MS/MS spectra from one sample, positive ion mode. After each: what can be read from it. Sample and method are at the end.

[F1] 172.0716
84.0443|85(C4H6NO+ (loss of C2H4N2O2)) 89.0707|3 100.0213|3 101.0709|5(C4H9N2O+ (loss of C2HNO2)) 102.0549|5(C4H8NO2+ (loss of C2H2N2O)) 112.0754|6 114.0548|55(C5H8NO2+ (loss of CH2N2O)) 126.0554|3 126.0659|18(C5H8N3O+ (loss of CH2O2)) 126.0910|15 126.1276|4 129.1385|9 144.0764|8(C5H10N3O2+ (loss of CO)) 154.0608|80(C6H8N3O2+ (loss of H2O)) 154.0861|11 172.0715|100(precursor)
Interpretation: Likely formula C6H9N3O3 ([M+H]+, ion C6H10N3O3+). Retention time: 2.6 min.
Chance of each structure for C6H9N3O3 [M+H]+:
- 0.14 3-(2-amino-5-oxo-1,4-dihydroimidazol-4-yl)propanoic acid, NC1=NC(CCC(=O)O)C(=O)N1
- 0.03 CN1C(=N)NC(=O)C1CC(=O)O (in silico)
- 0.83 other

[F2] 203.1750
60.0446|23(C2H6NO+) 70.0651|10(C4H8N+) 102.0909|8(C5H12NO+) 116.0704|100(C5H10NO2+ (loss of C5H13N)) 128.1067|4(C7H14NO+ (loss of C3H9NO)) 143.0896|7 144.1017|37(C7H14NO2+ (loss of C3H9N)) 157.0967|4 174.1124|5 185.0912|12 186.1122|3 203.1749|21(precursor)
Interpretation: Composition C10H23N2O2+; not identified further. Retention time: 2.6 min.

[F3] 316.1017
60.0446|25(C2H6NO+) 85.0283|13(C4H5O2+) 121.0282|77(C7H5O2+) 122.0598|10(C7H8NO+) 150.0547|29(C8H8NO2+) 151.0387|43(C8H7O3+) 166.0496|19(C8H8NO3+) 167.0336|60(C8H7O4+) 178.0497|27(C9H8NO3+) 179.0335|100(C9H7O4+) 182.0445|28(C8H8NO4+) 196.0601|47(C9H10NO4+) 197.0441|51(C9H9O5+) 214.0705|17(C9H12NO5+) 238.0708|14(C11H12NO5+ (loss of C2H6O3)) 256.0808|17(C11H14NO6+ (loss of C2H4O2)) 257.0650|14(C11H13O7+ (loss of C2H5NO)) 316.1017|39(precursor)
Interpretation: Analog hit: N-acetylneuraminate | CC(=O)NC1C(O)CC(O)(C(=O)O)OC1C(O)C(O)CO | [M+H-2H2O]+ | delta +42.0106 | +C2H2O. (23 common, 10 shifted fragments) That gives C13H18NO8+. Likely change: an acetyl group added. The scaffold is a hypothesis. Retention time: 2.6 min.

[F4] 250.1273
100.0755|6(C5H10NO+) 101.0596|9 118.0860|7(C5H12NO2+) 130.0861|4(C6H12NO2+) 132.0654|3 142.0859|3(C7H12NO2+) 150.1122|4 160.0966|6 186.1122|6(C9H16NO3+ (loss of CH2O2 + H2O)) 196.0965|12(C10H14NO3+ (loss of 3 H2O)) 204.1228|8 214.1070|19(C10H16NO4+ (loss of 2 H2O)) 232.1174|100(C10H18NO5+ (loss of H2O)) 250.1278|72(precursor)
Interpretation: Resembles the [M+H]+ spectrum of a known compound (CC(CO)NC(C=O)C(O)C(O)C(O)CO, m/z 238.1285); the precursor differs by +C. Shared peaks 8, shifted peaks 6. That gives C10H19NO6 ([M+H]+). The formula is firmer than the structure. Retention time: 2.6 min.

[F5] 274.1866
60.0558|8 70.0651|26(C4H8N+) 112.0869|3(C5H10N3+) 116.0704|9(C5H10NO2+) 121.0282|5(C7H5O2+) 157.1083|3(C6H13N4O+) 158.1049|4 167.0336|4 175.1187|23(C6H15N4O2+ (loss of C5H9NO)) 185.0915|5(C8H13N2O3+ (loss of C3H11N3)) 196.0594|3 197.0438|3 215.1387|8(C10H19N2O3+ (loss of CH5N3)) 228.0986|13 228.1340|22(C10H18N3O3+ (loss of CH6N2)) 256.1272|18 257.1607|15(C11H21N4O3+ (loss of NH3)) 274.1867|100(precursor)
Interpretation: Likely formula C11H23N5O3 ([M+H]+, ion C11H24N5O3+). Likely class: Carboxylic acids and derivatives. Retention time: 2.7 min.

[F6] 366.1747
130.0861|8(C6H12NO2+) 240.1225|10(C12H18NO4+) 262.1281|3 312.1439|4 330.1538|26(C15H24NO7+ (loss of 2 H2O)) 348.1645|96(C15H26NO8+ (loss of H2O)) 366.1750|100(precursor)
Interpretation: C15H28NO9+ fits the precursor and fragments; [M+H]+ of C15H27NO9. Structure not assigned. Retention time: 2.7 min.

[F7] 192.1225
55.0544|2(C4H7+) 56.0496|2 74.0599|4(C3H8NO+) 84.0807|4(C5H10N+) 92.0703|5(C3H10NO2+) 101.0595|7(C5H9O2+ (loss of C3H9NO2)) 102.0550|3(C4H8NO2+ (loss of C4H10O2)) 112.0753|5(C6H10NO+ (loss of C2H8O3)) 114.0911|2 120.0656|2(C4H10NO3+ (loss of C4H8O)) 128.1068|5(C7H14NO+ (loss of CH2O2 + H2O)) 130.0862|9(C6H12NO2+ (loss of C2H6O2)) 132.1017|4(C6H14NO2+ (loss of C2H4O2)) 146.1174|54(C7H16NO2+ (loss of CH2O2)) 156.1018|8(C8H14NO2+ (loss of 2 H2O)) 174.0782|2 174.1124|16(C8H16NO3+ (loss of H2O)) 192.1230|100(precursor)
Interpretation: Likely formula C8H17NO4 ([M+H]+, ion C8H18NO4+). Likely class: Carboxylic acids and derivatives. Retention time: 2.7 min.

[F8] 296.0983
97.0283|3(C5H5O2+) 99.0439|2 152.0565|62(C5H6N5O+) 204.0512|2 218.0670|4(C9H8N5O2+ (loss of C2H6O3)) 230.0668|2(C10H8N5O2+ (loss of CH6O3)) 260.0771|6(C11H10N5O3+ (loss of 2 H2O)) 278.0876|13(C11H12N5O4+ (loss of H2O)) 296.0979|100(precursor)
Interpretation: Likely formula C11H13N5O5 ([M+H]+, ion C11H14N5O5+). Retention time: 2.7 min.

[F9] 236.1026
55.0545|2(C4H7+) 83.0490|2(C5H7O+) 95.0601|3(C5H7N2+) 100.0754|2(C5H10NO+) 101.0596|5(C5H9O2+) 118.0859|3 130.0859|1 144.0655|1 174.1020|6(C10H12N3+ (loss of CH2O3)) 181.9325|1 190.0526|2 190.0973|35(C10H12N3O+ (loss of CH2O2)) 192.1131|9(C10H14N3O+ (loss of CO2)) 200.1276|3 218.0921|6(C11H12N3O2+ (loss of H2O)) 218.1389|10 236.1037|100(precursor)
Interpretation: Composition C11H14N3O3+; not identified further. Retention time: 2.7 min.
Chance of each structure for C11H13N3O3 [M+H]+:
- 0.21 Cc1nccc(C(=O)N2CCCC2C(=O)O)n1
- 0.79 other

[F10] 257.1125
69.0333|1 70.0650|1(C4H8N+) 81.0446|1 123.0550|5(C6H7N2O+) 141.0655|3(C6H9N2O2+) 167.1174|1(C9H15N2O+ (loss of C2H2O4)) 193.0968|1(C10H13N2O2+ (loss of CH2O2 + H2O)) 197.0920|2(C9H13N2O3+ (loss of C2H4O2)) 211.1074|2(C10H15N2O3+ (loss of CH2O2)) 239.0681|1 239.1019|17(C11H15N2O4+ (loss of H2O)) 257.1125|100(precursor)
Interpretation: Composition C11H17N2O5+; not identified further. Retention time: 2.7 min.

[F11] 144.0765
98.0963|11 115.0500|100(C4H7N2O2+ (loss of CH3N)) 144.0767|5(precursor)
Interpretation: Likely formula C5H9N3O2 ([M+H]+, ion C5H10N3O2+). Retention time: 2.8 min.

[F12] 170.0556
85.0395|13(C3H5N2O+ (loss of C3H3NO2)) 99.0551|100(C4H7N2O+ (loss of C2HNO2)) 127.0335|5 127.0499|5(C5H7N2O2+ (loss of HNCO)) 142.0439|4 142.0609|5(C5H8N3O2+ (loss of CO)) 170.0555|16(precursor)
Interpretation: Composition C6H8N3O3+; not identified further. Retention time: 2.8 min.

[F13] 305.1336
57.0045|4 67.9839|5 81.0333|5(C5H5O+) 84.0807|10(C5H10N+) 154.0493|7(C7H8NO3+) 173.0918|15(C7H13N2O3+) 205.0971|5(C11H13N2O2+) 241.1175|19(C11H17N2O4+ (loss of CH2O2 + H2O)) 241.1842|6 251.1018|100(C12H15N2O4+ (loss of 3 H2O)) 269.1119|33(C12H17N2O5+ (loss of 2 H2O)) 287.1237|37(C12H19N2O6+ (loss of H2O)) 287.1581|6 305.1360|39(precursor)
Interpretation: Composition C12H21N2O7+; not identified further. Retention time: 2.8 min.

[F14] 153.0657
55.0545|13(C4H7+ (loss of C3H2N2O2)) 79.0541|6(C6H7+ (loss of CH2N2O2)) 82.0650|100(C5H8N+ (loss of C2HNO2)) 97.0648|4 99.0186|8(C3H3N2O2+ (loss of C4H6)) 107.0491|17 107.0602|5(C6H7N2+ (loss of CH2O2)) 108.0445|4 108.0523|4 110.0599|11(C6H8NO+ (loss of HNCO)) 111.0440|9(C6H7O2+ (loss of CH2N2)) 125.0346|7(C5H5N2O2+ (loss of C2H4)) 125.0593|8 125.0708|9(C6H9N2O+ (loss of CO)) 135.0437|19 135.0550|11(C7H7N2O+ (loss of H2O)) 136.0477|7 153.0657|68(precursor)
Interpretation: Likely formula C7H8N2O2 ([M+H]+, ion C7H9N2O2+). Retention time: 2.8 min.
Chance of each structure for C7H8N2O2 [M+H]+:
- 0.20 8,8a-dihydro-5H-imidazo[1,5-a]pyridine-1,3-dione, O=C1NC(=O)N2CC=CCC12
- 0.04 5-[(E)-but-2-enylidene]imidazolidine-2,4-dione, CC=CC=C1NC(=O)NC1=O
- 0.76 other

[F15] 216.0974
87.0439|21(C4H7O2+) 100.0755|13(C5H10NO+) 111.0551|7(C5H7N2O+) 112.0504|8(C4H6N3O+) 128.0816|13(C5H10N3O+ (loss of C3H4O3)) 129.0656|4(C5H9N2O2+ (loss of C3H5NO2)) 146.0922|8(C5H12N3O2+ (loss of C3H2O2)) 156.1018|8 158.0810|3 170.0806|3 170.0926|3 170.1170|5 180.0765|37(C8H10N3O2+ (loss of 2 H2O)) 188.1030|11(C7H14N3O3+ (loss of CO)) 198.0872|100(C8H12N3O3+ (loss of H2O)) 198.1110|4 216.0976|70(precursor)
Interpretation: Likely formula C8H13N3O4 ([M+H]+, ion C8H14N3O4+). Retention time: 2.8 min.

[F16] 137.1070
55.0181|3 57.0701|3(C4H9+ (loss of C4H4N2)) 65.0056|1 67.0543|3(C5H7+ (loss of C3H6N2)) 69.0699|2(C5H9+ (loss of C3H4N2)) 73.0282|2 79.0541|2(C6H7+ (loss of C2H6N2)) 81.0698|30(C6H9+ (loss of C2H4N2)) 91.0543|1(C7H7+ (loss of CH6N2)) 93.0698|1(C7H9+ (loss of CH4N2)) 95.0854|31(C7H11+ (loss of CH2N2)) 109.0647|3 109.0759|1(C6H9N2+ (loss of C2H4)) 109.1010|2 119.0490|2 120.0441|4 122.0837|1 137.1072|100(precursor)
Interpretation: Composition C8H13N2+; not identified further. Retention time: 2.8 min.

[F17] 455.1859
60.0446|6(C2H6NO+) 84.0444|15(C4H6NO+) 98.0602|7(C5H8NO+) 117.8529|4 126.0549|72(C6H8NO2+) 138.0548|81(C7H8NO2+) 144.0657|12(C6H10NO3+) 162.0760|100(C6H12NO4+) 168.0652|51(C8H10NO3+) 180.0864|31(C6H14NO5+) 186.0758|55(C8H12NO4+) 188.0916|7(C8H14NO4+) 269.1165|4 276.1071|92(C11H18NO7+) 287.1225|12(C12H19N2O6+) 347.1438|5(C14H23N2O8+) 437.1750|8(C17H29N2O11+ (loss of H2O))
Interpretation: [M+H]+ of C17H30N2O12: (NAG)(MUR)-None, CC(=O)NC1C(OC2C(CO)OC(O)C(N)C2OC(C)C(=O)O)OC(CO)C(O)C1O, or an isomer much like it. Likely class: Organooxygen compounds. Retention time: 2.8 min.

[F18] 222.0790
56.0496|14(C3H6N+) 61.0108|9(C2H5S+) 74.0599|26(C3H8NO+) 84.0441|5(C4H6NO+) 104.0528|7(C4H10NS+) 110.0596|5(C6H8NO+) 118.0496|5(C4H8NO3+) 128.0704|42(C6H10NO2+ (loss of C2H6O2S)) 130.0498|9(C5H8NO3+ (loss of C3H8OS)) 133.0316|67(C5H9O2S+ (loss of C3H7NO2)) 150.0589|5(C5H12NO2S+ (loss of C3H4O2)) 155.0021|6 158.0629|7(C7H12NOS+ (loss of CH2O2 + H2O)) 176.0737|100(C7H14NO2S+ (loss of CH2O2)) 197.0488|8 204.0688|21(C8H14NO3S+ (loss of H2O)) 204.0862|5 222.0780|44(precursor)
Interpretation: Composition C8H16NO4S+; not identified further. Likely class: Carboxylic acids and derivatives. Retention time: 2.9 min.

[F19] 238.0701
81.0333|3 84.0444|9(C4H6NO+) 109.0282|5(C6H5O2+) 114.0549|29(C5H8NO2+) 130.0499|12(C5H8NO3+) 142.0498|100(C6H8NO3+ (loss of C5H4O2)) 164.0702|16(C9H10NO2+ (loss of C2H2O3)) 170.0445|6(C7H8NO4+ (loss of C4H4O)) 192.0650|19(C10H10NO3+ (loss of CH2O2)) 210.0756|6(C10H12NO4+ (loss of CO)) 238.0707|35(precursor)
Interpretation: Composition C11H12NO5+; not identified further. Likely class: Carboxylic acids and derivatives. Retention time: 2.9 min.

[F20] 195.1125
87.0439|100(C4H7O2+) 100.0757|16(C5H10NO+ (loss of C5H5NO)) 109.0759|47(C6H9N2+ (loss of C4H6O2)) 149.0602|3 195.1118|70(precursor)
Interpretation: Composition C10H15N2O2+; not identified further. Retention time: 2.9 min.

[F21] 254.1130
109.0759|27(C6H9N2+) 153.0656|100(C7H9N2O2+) 166.0494|6(C8H8NO3+ (loss of C3H8N2O)) 208.1087|4 223.9629|9 236.1041|3 241.9723|4
Interpretation: Likely formula C11H15N3O4 ([M+H]+, ion C11H16N3O4+). Likely class: Carboxylic acids and derivatives. Retention time: 2.9 min.

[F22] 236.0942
153.0690|1 174.0581|2(C7H12NO2S+ (loss of C2H6O2)) 183.1413|1 190.0891|20(C8H16NO2S+ (loss of CH2O2)) 194.0478|29(C6H12NO4S+ (loss of C3H6)) 218.0835|3(C9H16NO3S+ (loss of H2O)) 236.0939|100(precursor)
Interpretation: Formula C9H17NO4S ([M+H]+), rings plus double bonds: 2. No structure assigned. Retention time: 2.9 min.

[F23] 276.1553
55.0547|2(C4H7+) 72.0807|25(C4H10N+) 74.0602|5(C3H8NO+) 79.9602|3 128.1070|6(C7H14NO+) 159.0770|4(C6H11N2O3+) 173.1282|22(C8H17N2O2+) 177.0868|28(C6H13N2O4+ (loss of C5H9NO)) 187.0727|3 201.1232|18(C9H17N2O3+ (loss of C2H5NO2)) 230.1035|3 230.1389|3 242.2530|3 248.0371|2 258.1001|3 258.1082|4 258.1356|17 276.1552|100(precursor)
Interpretation: Likely formula C11H21N3O5 ([M+H]+, ion C11H22N3O5+). Likely class: Carboxylic acids and derivatives. Retention time: 3.0 min.
Chance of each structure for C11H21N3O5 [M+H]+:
- 0.44 Val-Thr-Gly, CC(C)C(N)C(=O)NC(C(=O)NCC(=O)O)C(C)O
- 0.56 other

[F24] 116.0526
70.0651|100(C4H8N+ (loss of CH2S)) 72.9370|5 74.0058|8(C2H4NS+ (loss of C3H6)) 74.9376|5 92.9480|3 116.0528|11(precursor)
Interpretation: Composition C5H10NS+; not identified further. May be an in-source fragment. Retention time: 3.1 min.

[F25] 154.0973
70.0651|25(C4H8N+ (loss of C3H4N2O)) 85.0507|9 94.0653|2(C6H8N+ (loss of CH4N2O)) 108.0445|3(C6H6NO+ (loss of CH6N2)) 108.0809|1 109.9588|2 112.0760|2(C6H10NO+ (loss of CH2N2)) 112.0868|4(C5H10N3+ (loss of C2H2O)) 123.0793|2 124.0545|3 125.0297|1 125.0458|1 126.0496|5 126.0914|1 135.9457|3 136.0762|2 137.0825|1 154.0977|100(precursor)
Interpretation: Composition C7H12N3O+; not identified further. Retention time: 3.1 min.
Chance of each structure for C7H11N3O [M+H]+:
- 0.09 N-Acetylhistamine, CC(=O)NCCc1c[nH]cn1
- 0.09 N=C1NC(=O)CC2CCCN12
- 0.82 other

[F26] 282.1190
136.0615|17(C5H6N5+) 150.0773|47(C6H8N5+) 224.7861|2 254.0864|1 282.1188|100(precursor)
Interpretation: Composition C11H16N5O4+; not identified further. Retention time: 3.1 min.

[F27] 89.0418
53.0024|7 55.0545|7(C4H7+ (loss of H2S)) 56.0498|6 56.9650|52 60.9579|11 61.0109|100(C2H5S+ (loss of C2H4)) 70.9418|8 71.0686|9 72.0444|8 72.0807|23 84.0445|15 89.0418|53(precursor)
Interpretation: Likely formula C4H8S ([M+H]+, ion C4H9S+). Retention time: 3.2 min.
Chance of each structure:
- 0.10 Tetrahydrothiophene, C1CCSC1 as [M+H]+
- 0.04 2-ethylsulfanylethanol, CCSCCO as [M+H-H2O]+
- 0.03 Allyl methyl sulfide, C=CCSC as [M+H]+
- 0.83 other

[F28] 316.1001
83.0103|10(C2H4NaO2+) 113.0206|13(C3H6NaO3+) 121.0282|9(C7H5O2+) 150.0549|8(C8H8NO2+) 151.0388|12(C8H7O3+) 167.0337|10(C8H7O4+) 179.0336|24(C9H7O4+) 182.0451|7(C8H8NO4+) 196.0606|12(C9H10NO4+) 197.0443|9(C9H9O5+) 208.0579|45(C8H11NNaO4+) 226.0682|24(C8H13NNaO5+ (loss of C3H6O3)) 244.0786|8(C8H15NNaO6+ (loss of C3H4O2)) 268.1157|10 280.1169|18 298.0894|45(C11H17NNaO7+ (loss of H2O)) 298.1285|40 316.0999|100(precursor)
Interpretation: Likely formula C11H19NO8 ([M+Na]+, ion C11H19NNaO8+). Retention time: 3.3 min.
Chance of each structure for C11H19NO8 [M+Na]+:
- 0.28 N-Acetylmuramic Acid, CC(=O)NC1C(O)OC(CO)C(O)C1OC(C)C(=O)O
- 0.72 other

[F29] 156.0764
82.0650|53(C5H8N+ (loss of CH2N2O2)) 84.0443|100(C4H6NO+ (loss of C2H4N2O)) 96.0555|15(C4H6N3+ (loss of C2H4O2)) 110.0599|33 128.0704|42 138.0659|46(C6H8N3O+ (loss of H2O))
Interpretation: Likely formula C6H9N3O2 ([M+H]+, ion C6H10N3O2+). Retention time: 3.4 min.

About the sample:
Source: Homo sapiens
Sample: treatment: vegan diet; method: LC-MS/MS positive, data-dependent MS2 setting IE2; extract: wet; material: stool
Title: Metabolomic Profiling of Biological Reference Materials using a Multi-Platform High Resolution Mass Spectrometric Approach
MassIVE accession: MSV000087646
